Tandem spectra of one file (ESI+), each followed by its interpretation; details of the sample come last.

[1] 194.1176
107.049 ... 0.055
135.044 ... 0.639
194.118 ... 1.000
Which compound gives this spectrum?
Ion formula C11H16NO2+; adduct and structure open. Retention 132 s.

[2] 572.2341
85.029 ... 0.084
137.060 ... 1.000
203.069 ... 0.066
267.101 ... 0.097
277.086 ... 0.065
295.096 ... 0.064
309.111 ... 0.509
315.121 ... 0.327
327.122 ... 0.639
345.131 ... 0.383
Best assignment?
C26H38NO13+; most likely C26H34O13 as [M+NH4]+. No structure assigned. Retention 128 s.
Ranked candidates for C26H34O13 [M+NH4]+: COc1cc(C2OCC(O)(Cc3ccc(OC4OC(CO)C(O)C(O)C4O)c(OC)c3)C2(O)CO)ccc1O (0.06) | COc1cc(CC2(O)COC(c3ccc(OC4OC(CO)C(O)C(O)C4O)c(OC)c3)C2(O)CO)ccc1O (0.04) | something else (0.90)

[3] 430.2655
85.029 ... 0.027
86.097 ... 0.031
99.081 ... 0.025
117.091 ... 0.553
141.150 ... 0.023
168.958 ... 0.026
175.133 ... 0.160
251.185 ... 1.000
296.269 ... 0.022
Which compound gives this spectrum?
C18H40NO10+; most likely C18H36O10 as [M+NH4]+. No structure assigned. Retention 129 s.

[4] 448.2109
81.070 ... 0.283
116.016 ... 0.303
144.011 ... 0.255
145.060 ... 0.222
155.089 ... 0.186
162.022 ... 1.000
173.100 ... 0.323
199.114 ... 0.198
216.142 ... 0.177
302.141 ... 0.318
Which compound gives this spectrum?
C19H34N3O7S+; most likely C19H33N3O7S as [M+H]+. No structure assigned. Retention 164 s.
Ranked candidates for C19H33N3O7S [M+H]+: CCCCCCC(CC=O)SCC(NC(=O)CCC(N)C(=O)O)C(=O)NCC(=O)O (0.43) | something else (0.57)

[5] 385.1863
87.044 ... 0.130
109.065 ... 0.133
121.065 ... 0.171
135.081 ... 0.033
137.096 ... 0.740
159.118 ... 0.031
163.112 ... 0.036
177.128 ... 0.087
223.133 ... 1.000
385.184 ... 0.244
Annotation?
C19H29O8+; most likely C19H28O8 as [M+H]+. No structure assigned. Retention 140 s.
Ranked candidates for C19H28O8 [M+H]+: CC1=CC(=O)CC(C)(C)C1C=CC(=O)COC1OC(CO)C(O)C(O)C1O (in silico) (0.10) | Excoecarioside B, CC1C=CC2(O1)C(COC1OC(CO)C(O)C(O)C1O)=CC(=O)CC2(C)C (0.07) | something else (0.83)

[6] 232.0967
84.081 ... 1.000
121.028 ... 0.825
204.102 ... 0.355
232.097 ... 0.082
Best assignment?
Ion formula C13H14NO3+; adduct and structure open. Retention 154 s.
Ranked candidates for C13H15NO4 [M+H-H2O]+: 1-[(2-hydroxybenzoyl)amino]cyclopentane-1-carboxylic acid, O=C(NC1(C(=O)O)CCCC1)c1ccccc1O (0.26) | something else (0.74)

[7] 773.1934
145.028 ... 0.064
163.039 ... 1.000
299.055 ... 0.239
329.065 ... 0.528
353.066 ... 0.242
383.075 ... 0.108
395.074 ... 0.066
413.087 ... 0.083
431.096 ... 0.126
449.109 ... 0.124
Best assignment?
C36H37O19+; most likely C36H36O19 as [M+H]+. No structure assigned. Retention 139 s.
Ranked candidates for C36H36O19 [M+H]+: O=C(C=Cc1ccc(O)c(O)c1)OCC1OC(OC2C(c3c(O)cc4oc(-c5ccc(O)c(O)c5)cc(=O)c4c3O)OC(CO)C(O)C2O)C(O)C(O)C1O (in silico) (0.14) | O=C(C=Cc1ccc(O)c(O)c1)OCC1OC(Oc2cc3oc(-c4ccc(O)c(O)c4)cc(=O)c3c(O)c2C2OC(CO)C(O)C(O)C2O)C(O)C(O)C1O (in silico) (0.06) | something else (0.80)

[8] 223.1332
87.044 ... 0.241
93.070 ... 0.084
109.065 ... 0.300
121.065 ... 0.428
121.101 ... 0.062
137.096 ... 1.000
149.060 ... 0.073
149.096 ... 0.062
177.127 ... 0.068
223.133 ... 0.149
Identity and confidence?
Ion formula C13H19O3+; adduct and structure open. Retention 139 s.

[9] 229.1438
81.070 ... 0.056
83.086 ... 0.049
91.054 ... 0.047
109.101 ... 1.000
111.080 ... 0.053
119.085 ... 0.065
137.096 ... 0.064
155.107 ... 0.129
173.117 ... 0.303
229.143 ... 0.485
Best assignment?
C12H21O4+; most likely C12H20O4 as [M+H]+. No structure assigned. Retention 156 s.

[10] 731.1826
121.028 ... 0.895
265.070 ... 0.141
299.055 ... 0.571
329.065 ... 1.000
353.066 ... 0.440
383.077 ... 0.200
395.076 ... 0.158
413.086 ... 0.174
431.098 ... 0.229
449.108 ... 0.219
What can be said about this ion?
C34H35O18+; most likely C34H34O18 as [M+H]+. No structure assigned. Retention 139 s.

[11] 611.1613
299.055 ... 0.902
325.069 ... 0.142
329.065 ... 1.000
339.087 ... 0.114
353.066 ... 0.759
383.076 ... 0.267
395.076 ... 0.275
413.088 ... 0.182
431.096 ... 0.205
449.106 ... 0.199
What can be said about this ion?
Ion formula C27H31O16+; adduct and structure open. Retention 132 s.

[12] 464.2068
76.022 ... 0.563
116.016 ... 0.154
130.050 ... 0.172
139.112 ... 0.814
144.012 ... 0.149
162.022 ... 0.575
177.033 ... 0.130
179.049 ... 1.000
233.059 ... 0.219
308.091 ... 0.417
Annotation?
C19H34N3O8S+; most likely C19H33N3O8S as [M+H]+. No structure assigned. Class: Carboxylic acids and derivatives. Retention 144 s.
Ranked candidates for C19H33N3O8S [M+H]+: GSHNA, CCCCCC1OC(O)CC1SCC(NC(=O)CCC(N)C(=O)O)C(=O)NCC(=O)O (0.43) | 4-hydroxynonenal glutathione, CCCCCC(O)C(CC=O)SCC(NC(=O)CCC(N)C(=O)O)C(=O)NCC(=O)O (0.22) | CCCCCC(O)CC=C(O)NC(CCC(=O)NC(CS)C(=O)NCC(=O)O)C(=O)O (0.03) | something else (0.32)

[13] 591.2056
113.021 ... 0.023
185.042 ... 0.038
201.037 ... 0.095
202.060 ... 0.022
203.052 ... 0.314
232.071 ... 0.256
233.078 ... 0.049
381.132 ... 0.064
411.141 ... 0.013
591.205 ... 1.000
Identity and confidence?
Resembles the [M+Na]+ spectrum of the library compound (COc1ccc(C(OC2OC(CO)C(O)C(O)C2O)C(CO)Oc2ccc(C=CCO)cc2OC)cc1O, m/z 561.1942); the precursor differs by +CH2O. 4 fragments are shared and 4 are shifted. That gives C27H36O13 ([M+Na]+). The scaffold is a hypothesis. Retention 143 s.

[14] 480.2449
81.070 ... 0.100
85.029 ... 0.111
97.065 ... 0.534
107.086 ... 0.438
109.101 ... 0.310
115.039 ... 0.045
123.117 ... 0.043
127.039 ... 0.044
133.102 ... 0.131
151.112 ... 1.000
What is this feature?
C21H38NO11+; most likely C21H34O11 as [M+NH4]+. No structure assigned. Retention 150 s.

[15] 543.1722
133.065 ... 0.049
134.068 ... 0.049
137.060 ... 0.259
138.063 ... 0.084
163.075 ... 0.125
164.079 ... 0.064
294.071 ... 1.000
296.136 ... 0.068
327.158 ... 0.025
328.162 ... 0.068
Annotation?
Not annotated. Retention 155 s.

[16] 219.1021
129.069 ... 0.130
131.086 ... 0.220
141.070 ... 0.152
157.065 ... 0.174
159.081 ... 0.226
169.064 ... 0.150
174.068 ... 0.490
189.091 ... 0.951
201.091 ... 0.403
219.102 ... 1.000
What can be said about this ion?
Ion formula C13H15O3+; adduct and structure open. Retention 155 s.
Ranked candidates for C13H16O4 [M+H-H2O]+: COc1cc(C2OCC3COCC32)ccc1O (0.07) | COc1cc(C23COCC2COC3)ccc1O (0.03) | something else (0.90)

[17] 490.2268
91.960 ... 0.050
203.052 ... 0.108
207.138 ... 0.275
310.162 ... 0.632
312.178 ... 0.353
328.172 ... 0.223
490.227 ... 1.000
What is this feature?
C20H37NNaO11+; most likely C20H37NO11 as [M+Na]+. No structure assigned. Retention 157 s.

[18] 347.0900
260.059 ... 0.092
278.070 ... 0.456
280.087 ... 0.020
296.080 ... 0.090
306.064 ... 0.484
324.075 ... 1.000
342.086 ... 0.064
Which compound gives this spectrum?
No annotation. Retention 154 s.

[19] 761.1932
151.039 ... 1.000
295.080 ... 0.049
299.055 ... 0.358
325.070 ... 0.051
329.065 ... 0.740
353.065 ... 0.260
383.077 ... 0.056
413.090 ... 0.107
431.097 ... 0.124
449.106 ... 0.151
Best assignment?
C35H37O19+; most likely C35H36O19 as [M+H]+. No structure assigned. Class: Flavonoids. Retention 137 s.
Ranked candidates for C35H36O19 [M+H]+: COc1cc(C(=O)OCC2OC(OC3C(c4c(O)cc5oc(-c6ccc(O)c(O)c6)cc(=O)c5c4O)OC(CO)C(O)C3O)C(O)C(O)C2O)ccc1O (in silico) (0.16) | COc1cc(C(=O)OCC2OC(Oc3cc4oc(-c5ccc(O)c(O)c5)cc(=O)c4c(O)c3C3OC(CO)C(O)C(O)C3O)C(O)C(O)C2O)ccc1O (in silico) (0.06) | something else (0.78)

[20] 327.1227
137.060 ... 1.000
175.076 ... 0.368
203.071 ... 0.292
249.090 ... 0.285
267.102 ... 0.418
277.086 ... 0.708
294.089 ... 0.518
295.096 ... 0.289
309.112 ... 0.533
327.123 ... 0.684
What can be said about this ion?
Ion formula C19H19O5+; adduct and structure open. Retention 127 s.
Ranked candidates for C19H18O5 [M+H]+: COc1cc(C2Cc3cc(C=CC=O)cc(OC)c3O2)ccc1O (0.23) | COc1cc(C=Cc2cc(O)c(OC)cc2C=CC=O)ccc1O (in silico) (0.04) | COc1cc(-c2cc(C)c(-c3ccc(O)c(OC)c3)o2)ccc1O (0.03) | something else (0.70)

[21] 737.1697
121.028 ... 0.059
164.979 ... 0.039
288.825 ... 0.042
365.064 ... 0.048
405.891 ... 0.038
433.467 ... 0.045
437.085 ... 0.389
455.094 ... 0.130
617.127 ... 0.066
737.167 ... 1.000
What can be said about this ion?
C34H34NaO17+; most likely C34H34O17 as [M+Na]+. No structure assigned. Retention 152 s.
Ranked candidates for C34H34O17 [M+Na]+: O=C(OCC1OC(OC2C(c3c(O)cc(O)c4c(=O)cc(-c5ccc(O)cc5)oc34)OC(CO)C(O)C2O)C(O)C(O)C1O)c1ccc(O)cc1 (in silico) (0.08) | O=C(OCC1OC(OC2C(c3c(O)cc4oc(-c5ccc(O)cc5)cc(=O)c4c3O)OC(CO)C(O)C2O)C(O)C(O)C1O)c1ccc(O)cc1 (in silico) (0.06) | something else (0.86)

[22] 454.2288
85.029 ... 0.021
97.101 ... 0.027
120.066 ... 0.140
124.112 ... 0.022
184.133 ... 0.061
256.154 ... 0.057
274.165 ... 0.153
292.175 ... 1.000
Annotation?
Ion formula C19H36NO11+; adduct and structure open. Retention 130 s.

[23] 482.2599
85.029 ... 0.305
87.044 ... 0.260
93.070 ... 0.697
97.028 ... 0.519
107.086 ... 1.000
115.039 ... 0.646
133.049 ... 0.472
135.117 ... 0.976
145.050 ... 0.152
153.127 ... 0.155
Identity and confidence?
C21H40NO11+; most likely C21H36O11 as [M+NH4]+. No structure assigned. Retention 134 s.

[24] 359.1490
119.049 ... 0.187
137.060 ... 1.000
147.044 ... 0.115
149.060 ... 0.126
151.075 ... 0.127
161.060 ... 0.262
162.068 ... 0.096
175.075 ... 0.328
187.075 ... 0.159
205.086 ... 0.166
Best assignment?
Ion formula C20H23O6+; adduct and structure open. Retention 133 s.

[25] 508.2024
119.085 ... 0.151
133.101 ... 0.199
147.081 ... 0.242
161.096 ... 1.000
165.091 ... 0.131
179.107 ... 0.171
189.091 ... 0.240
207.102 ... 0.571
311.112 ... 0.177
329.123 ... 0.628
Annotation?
C21H34NO13+; most likely C21H30O13 as [M+NH4]+. No structure assigned. Retention 152 s.

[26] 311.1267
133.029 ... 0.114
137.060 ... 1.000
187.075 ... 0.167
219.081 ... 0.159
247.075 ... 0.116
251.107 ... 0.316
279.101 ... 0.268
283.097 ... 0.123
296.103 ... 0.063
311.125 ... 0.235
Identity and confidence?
Ion formula C19H19O4+; adduct and structure open. Retention 134 s.
Ranked candidates for C19H20O5 [M+H-H2O]+: COc1cc(C2COc3c(OC)cc(C=CCO)cc32)ccc1O (0.08) | COc1cc(C2Oc3ccc(C=CCO)cc3C2OC)ccc1O (0.03) | something else (0.89)

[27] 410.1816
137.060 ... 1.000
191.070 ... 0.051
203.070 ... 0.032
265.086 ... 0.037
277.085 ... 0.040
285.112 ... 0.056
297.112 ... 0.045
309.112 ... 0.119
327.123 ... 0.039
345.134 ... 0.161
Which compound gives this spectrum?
C20H28NO8+; most likely C20H24O8 as [M+NH4]+. No structure assigned. Retention 126 s.
Ranked candidates for C20H24O8 [M+NH4]+: Massoniresinol, COc1cc(CC2(O)COC(c3ccc(O)c(OC)c3)C2(O)CO)ccc1O (0.09) | COc1cc(C2Oc3c(OC)cc(C(O)C(O)CO)cc3C2CO)ccc1O (0.06) | something else (0.85)

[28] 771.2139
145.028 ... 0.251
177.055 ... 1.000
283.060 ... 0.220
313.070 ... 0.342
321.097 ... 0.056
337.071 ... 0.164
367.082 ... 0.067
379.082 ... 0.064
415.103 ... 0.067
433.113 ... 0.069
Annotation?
Ion formula C37H39O18+; adduct and structure open. Retention 160 s.

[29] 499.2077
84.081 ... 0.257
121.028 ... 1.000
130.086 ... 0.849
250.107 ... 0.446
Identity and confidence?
Ion formula C26H31N2O8+; adduct and structure open. Retention 153 s.
Ranked candidates for C13H15NO4 [2M+H]+: 1-(4-hydroxybenzoyl)piperidine-2-carboxylic acid, O=C(O)C1CCCCN1C(=O)c1ccc(O)cc1 (0.23) | 1-[(4-hydroxybenzoyl)amino]cyclopentane-1-carboxylic acid, O=C(NC1(C(=O)O)CCCC1)c1ccc(O)cc1 (0.08) | 1-(4-hydroxybenzoyl)-2-methylpyrrolidine-2-carboxylic acid, CC1(C(=O)O)CCCN1C(=O)c1ccc(O)cc1 (0.03) | something else (0.66)

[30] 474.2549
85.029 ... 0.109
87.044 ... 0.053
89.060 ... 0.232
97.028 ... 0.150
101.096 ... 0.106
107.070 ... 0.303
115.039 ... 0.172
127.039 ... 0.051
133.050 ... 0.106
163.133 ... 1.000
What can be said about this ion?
C19H40NO12+; most likely C19H36O12 as [M+NH4]+. No structure assigned. Retention 131 s.

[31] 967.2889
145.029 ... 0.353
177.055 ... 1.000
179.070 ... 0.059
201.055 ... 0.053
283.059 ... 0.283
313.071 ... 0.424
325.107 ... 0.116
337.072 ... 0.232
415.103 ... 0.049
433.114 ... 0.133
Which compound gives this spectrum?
Unassigned. Retention 161 s.

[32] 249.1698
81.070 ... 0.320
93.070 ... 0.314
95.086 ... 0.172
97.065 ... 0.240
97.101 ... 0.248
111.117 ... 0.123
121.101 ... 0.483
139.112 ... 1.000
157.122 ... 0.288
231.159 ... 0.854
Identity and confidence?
C12H25O5+; most likely C12H24O5 as [M+H]+. No structure assigned. Retention 160 s.

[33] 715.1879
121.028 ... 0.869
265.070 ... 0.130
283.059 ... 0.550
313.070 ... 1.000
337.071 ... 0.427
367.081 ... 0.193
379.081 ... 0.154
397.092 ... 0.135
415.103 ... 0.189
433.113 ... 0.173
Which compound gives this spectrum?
C34H35O17+; most likely C34H34O17 as [M+H]+. No structure assigned. Retention 152 s.
Ranked candidates for C34H34O17 [M+H]+: O=C(OCC1OC(OC2C(c3c(O)cc4oc(-c5ccc(O)cc5)cc(=O)c4c3O)OC(CO)C(O)C2O)C(O)C(O)C1O)c1ccc(O)cc1 (in silico) (0.15) | O=C(OCC1OC(Oc2cc3oc(-c4ccc(O)cc4)cc(=O)c3c(O)c2C2OC(CO)C(O)C(O)C2O)C(O)C(O)C1O)c1ccc(O)cc1 (in silico) (0.06) | something else (0.79)

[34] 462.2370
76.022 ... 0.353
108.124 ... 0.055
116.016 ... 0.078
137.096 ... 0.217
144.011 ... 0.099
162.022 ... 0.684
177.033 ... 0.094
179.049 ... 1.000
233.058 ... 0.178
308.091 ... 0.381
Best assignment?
Unknown. Retention 130 s.

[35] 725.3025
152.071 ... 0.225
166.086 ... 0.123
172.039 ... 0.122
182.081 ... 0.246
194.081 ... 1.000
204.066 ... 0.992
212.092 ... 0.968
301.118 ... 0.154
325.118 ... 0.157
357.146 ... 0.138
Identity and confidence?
No confident match or formula. Retention 155 s.

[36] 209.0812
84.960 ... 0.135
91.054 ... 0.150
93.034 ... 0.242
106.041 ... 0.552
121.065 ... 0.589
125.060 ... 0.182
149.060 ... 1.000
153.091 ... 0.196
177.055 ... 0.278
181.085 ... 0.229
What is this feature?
Ion formula C11H13O4+; adduct and structure open. Retention 143 s.

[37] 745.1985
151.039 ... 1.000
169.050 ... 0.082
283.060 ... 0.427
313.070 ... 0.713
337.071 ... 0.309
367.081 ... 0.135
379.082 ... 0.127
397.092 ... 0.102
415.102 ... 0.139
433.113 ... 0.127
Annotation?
C35H37O18+; most likely C35H36O18 as [M+H]+. No structure assigned. Retention 148 s.
Ranked candidates for C35H36O18 [M+H]+: COc1cc(C(=O)OCC2OC(OC3C(c4c(O)cc5oc(-c6ccc(O)cc6)cc(=O)c5c4O)OC(CO)C(O)C3O)C(O)C(O)C2O)ccc1O (in silico) (0.10) | something else (0.90)

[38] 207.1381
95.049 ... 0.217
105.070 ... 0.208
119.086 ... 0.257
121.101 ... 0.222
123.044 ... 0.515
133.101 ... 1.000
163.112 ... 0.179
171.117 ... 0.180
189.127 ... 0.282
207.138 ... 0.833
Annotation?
Ion formula C13H19O2+; adduct and structure open. Retention 137 s.

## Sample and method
Species: Cucumis melo
Acquired on: q-exactive
Study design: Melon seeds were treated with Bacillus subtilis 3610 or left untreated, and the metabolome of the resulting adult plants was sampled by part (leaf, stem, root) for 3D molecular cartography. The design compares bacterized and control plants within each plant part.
Material: stem
Time: 45 days plant
Treatment: untreated seeds (control)
Title: Bacterized plants 2 - control and 3610
